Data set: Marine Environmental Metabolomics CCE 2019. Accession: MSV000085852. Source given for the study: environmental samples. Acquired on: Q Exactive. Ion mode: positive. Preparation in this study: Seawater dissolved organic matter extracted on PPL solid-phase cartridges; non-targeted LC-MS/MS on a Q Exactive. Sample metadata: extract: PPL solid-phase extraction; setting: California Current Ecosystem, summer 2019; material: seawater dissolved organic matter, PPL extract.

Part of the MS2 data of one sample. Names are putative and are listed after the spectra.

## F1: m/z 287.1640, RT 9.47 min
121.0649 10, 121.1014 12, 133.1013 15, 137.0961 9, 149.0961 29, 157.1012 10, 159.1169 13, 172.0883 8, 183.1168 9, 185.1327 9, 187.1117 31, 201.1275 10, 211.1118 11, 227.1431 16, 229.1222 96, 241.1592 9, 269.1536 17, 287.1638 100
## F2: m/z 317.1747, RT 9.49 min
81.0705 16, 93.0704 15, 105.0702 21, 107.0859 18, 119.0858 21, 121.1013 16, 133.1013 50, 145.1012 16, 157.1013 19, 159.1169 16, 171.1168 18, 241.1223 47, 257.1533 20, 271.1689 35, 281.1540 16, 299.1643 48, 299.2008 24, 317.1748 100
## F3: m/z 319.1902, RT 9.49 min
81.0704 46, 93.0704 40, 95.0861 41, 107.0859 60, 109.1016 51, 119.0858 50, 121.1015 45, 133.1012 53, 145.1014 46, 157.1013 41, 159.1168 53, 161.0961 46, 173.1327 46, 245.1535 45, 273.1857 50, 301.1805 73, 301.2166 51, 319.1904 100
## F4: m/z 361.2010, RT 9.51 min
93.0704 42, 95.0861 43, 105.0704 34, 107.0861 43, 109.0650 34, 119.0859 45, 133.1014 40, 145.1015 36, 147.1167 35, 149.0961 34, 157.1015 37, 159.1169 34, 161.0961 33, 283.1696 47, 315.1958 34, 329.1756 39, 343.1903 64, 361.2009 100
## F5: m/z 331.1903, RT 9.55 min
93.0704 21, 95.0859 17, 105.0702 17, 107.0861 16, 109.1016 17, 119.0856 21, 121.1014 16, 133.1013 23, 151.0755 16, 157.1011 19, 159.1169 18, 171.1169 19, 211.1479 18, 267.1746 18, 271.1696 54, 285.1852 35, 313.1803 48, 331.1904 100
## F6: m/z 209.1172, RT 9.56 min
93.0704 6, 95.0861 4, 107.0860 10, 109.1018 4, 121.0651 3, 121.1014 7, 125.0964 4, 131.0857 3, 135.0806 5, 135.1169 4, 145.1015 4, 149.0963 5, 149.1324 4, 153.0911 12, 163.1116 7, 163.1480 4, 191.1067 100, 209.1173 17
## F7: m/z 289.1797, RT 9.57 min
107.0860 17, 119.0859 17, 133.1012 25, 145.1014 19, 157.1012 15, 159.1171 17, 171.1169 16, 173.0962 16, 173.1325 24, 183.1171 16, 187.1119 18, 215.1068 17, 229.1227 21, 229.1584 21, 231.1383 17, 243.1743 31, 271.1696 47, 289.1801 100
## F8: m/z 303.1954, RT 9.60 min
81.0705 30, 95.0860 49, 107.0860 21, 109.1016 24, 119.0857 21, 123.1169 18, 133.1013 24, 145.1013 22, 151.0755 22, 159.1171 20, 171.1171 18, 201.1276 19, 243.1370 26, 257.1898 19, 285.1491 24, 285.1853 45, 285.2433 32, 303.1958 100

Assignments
F1 (287.1640): Composition C18H23O3+; not identified further. Confidence 1.00.
Annotated peaks: 121.0649 C8H9O+; 137.0961 C9H13O+; 149.0961 C10H13O+; 183.1168 C14H15+; 185.1327 C14H17+; 187.1117 C13H15O+; 201.1275 C14H17O+ (C4H6O2 lost); 211.1118 C15H15O+ (C3H8O2 lost); 227.1431 C16H19O+ (C2H4O2 lost); 229.1222 C15H17O2+ (C3H6O lost); 241.1592 C17H21O+ (CH2O2 lost); 269.1536 C18H21O2+ (H2O lost); 287.1638 C18H23O3+ (precursor)
F2 (317.1747): Composition C19H25O4+; not identified further.
Annotated peaks: 81.0705 C6H9+; 93.0704 C7H9+; 105.0702 C8H9+; 107.0859 C8H11+; 119.0858 C9H11+; 171.1168 C13H15+; 241.1223 C16H17O2+ (C3H8O2 lost); 257.1533 C17H21O2+ (C2H4O2 lost); 271.1689 C18H23O2+ (CH2O2 lost); 281.1540 C19H21O2+ (2 H2O lost); 299.1643 C19H23O3+ (H2O lost); 317.1748 C19H25O4+ (precursor)
F3 (319.1902): Composition C19H27O4+; not identified further.
Annotated peaks: 81.0704 C6H9+; 93.0704 C7H9+; 95.0861 C7H11+; 107.0859 C8H11+; 109.1016 C8H13+; 119.0858 C9H11+; 173.1327 C13H17+; 245.1535 C16H21O2+ (C3H6O2 lost); 273.1857 C18H25O2+ (CH2O2 lost); 301.1805 C19H25O3+ (H2O lost); 319.1904 C19H27O4+ (precursor)
F4 (361.2010): Composition C21H29O5+; not identified further. Confidence 1.00.
Annotated peaks: 93.0704 C7H9+; 95.0861 C7H11+; 105.0704 C8H9+; 107.0861 C8H11+; 109.0650 C7H9O+; 119.0859 C9H11+; 147.1167 C11H15+; 149.0961 C10H13O+; 283.1696 C19H23O2+ (C2H6O3 lost); 315.1958 C20H27O3+ (CH2O2 lost); 329.1756 C20H25O4+ (CH4O lost); 343.1903 C21H27O4+ (H2O lost); 361.2009 C21H29O5+ (precursor)
F5 (331.1903): Composition C20H27O4+; not identified further.
Annotated peaks: 93.0704 C7H9+; 95.0859 C7H11+; 105.0702 C8H9+; 107.0861 C8H11+; 109.1016 C8H13+; 119.0856 C9H11+; 151.0755 C9H11O2+; 171.1169 C13H15+; 211.1479 C16H19+; 267.1746 C19H23O+ (CH2O2 + H2O lost); 271.1696 C18H23O2+ (C2H4O2 lost); 285.1852 C19H25O2+ (CH2O2 lost); 313.1803 C20H25O3+ (H2O lost); 331.1904 C20H27O4+ (precursor)
F6 (209.1172): Composition C12H17O3+; not identified further.
Annotated peaks: 93.0704 C7H9+; 107.0860 C8H11+; 125.0964 C8H13O+ (C4H4O2 lost); 135.0806 C9H11O+ (C3H6O2 lost); 135.1169 C10H15+ (C2H2O3 lost); 149.0963 C10H13O+ (C2H4O2 lost); 153.0911 C9H13O2+ (C3H4O lost); 163.1116 C11H15O+ (CH2O2 lost); 191.1067 C12H15O2+ (H2O lost); 209.1173 C12H17O3+ (precursor)
F7 (289.1797): Composition C18H25O3+; not identified further. Confidence 0.98.
Annotated peaks: 107.0860 C8H11+; 119.0859 C9H11+; 171.1169 C13H15+; 173.1325 C13H17+; 183.1171 C14H15+; 187.1119 C13H15O+; 215.1068 C14H15O2+ (C4H10O lost); 229.1227 C15H17O2+ (C3H8O lost); 229.1584 C16H21O+ (C2H4O2 lost); 231.1383 C15H19O2+ (C3H6O lost); 243.1743 C17H23O+ (CH2O2 lost); 271.1696 C18H23O2+ (H2O lost); 289.1801 C18H25O3+ (precursor)
F8 (303.1954): Composition C19H27O3+; not identified further. Confidence 1.00.
Annotated peaks: 81.0705 C6H9+; 95.0860 C7H11+; 107.0860 C8H11+; 109.1016 C8H13+; 119.0857 C9H11+; 123.1169 C9H15+; 151.0755 C9H11O2+; 171.1171 C13H15+; 201.1276 C14H17O+; 257.1898 C18H25O+ (CH2O2 lost); 285.1853 C19H25O2+ (H2O lost); 303.1958 C19H27O3+ (precursor)
